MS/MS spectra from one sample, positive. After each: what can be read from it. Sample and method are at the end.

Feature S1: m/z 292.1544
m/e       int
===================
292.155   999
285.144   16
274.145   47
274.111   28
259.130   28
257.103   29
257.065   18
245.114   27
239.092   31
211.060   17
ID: The ion is C16H22NO4+. Retention 1.6 min.
Peak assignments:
- 292.155 precursor
- 274.145 C16H20NO3+

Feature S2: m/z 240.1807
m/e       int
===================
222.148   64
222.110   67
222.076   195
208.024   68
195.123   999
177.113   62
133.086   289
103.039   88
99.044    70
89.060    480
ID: C10H26NO5+; most likely C10H22O5 as [M+NH4]+. No structure assigned. Class: Organooxygen compounds. Retention 1.6 min.
Peak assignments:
- 195.123 C8H19O5+
- 177.113 C8H17O4+
- 103.039 C4H7O3+
- 99.044 C5H7O2+
- 89.060 C4H9O2+
Candidates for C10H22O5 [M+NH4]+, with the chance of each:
- 3,6,9,12-Tetraoxatetradecan-1-ol, CCOCCOCCOCCOCCO 0.43
- none of these 0.57

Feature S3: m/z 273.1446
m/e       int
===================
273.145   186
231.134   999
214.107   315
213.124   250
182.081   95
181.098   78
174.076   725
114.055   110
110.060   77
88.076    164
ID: The ion is C12H21N2O5+. Retention 1.6 min.
Peak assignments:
- 273.145 precursor
- 231.134 C10H19N2O4+
- 214.107 C10H16NO4+
- 213.124 C10H17N2O3+
- 182.081 C9H12NO3+
- 181.098 C9H13N2O2+
- 174.076 C7H12NO4+
- 114.055 C5H8NO2+
- 110.060 C6H8NO+
- 88.076 C4H10NO+

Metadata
Source given for the study: Ocean Environmental Samples
Mass spectrometer: Q Exactive
Sample: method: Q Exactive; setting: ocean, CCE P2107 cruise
Dataset: 220420 CCEP2107JA EnvMetabOrbi
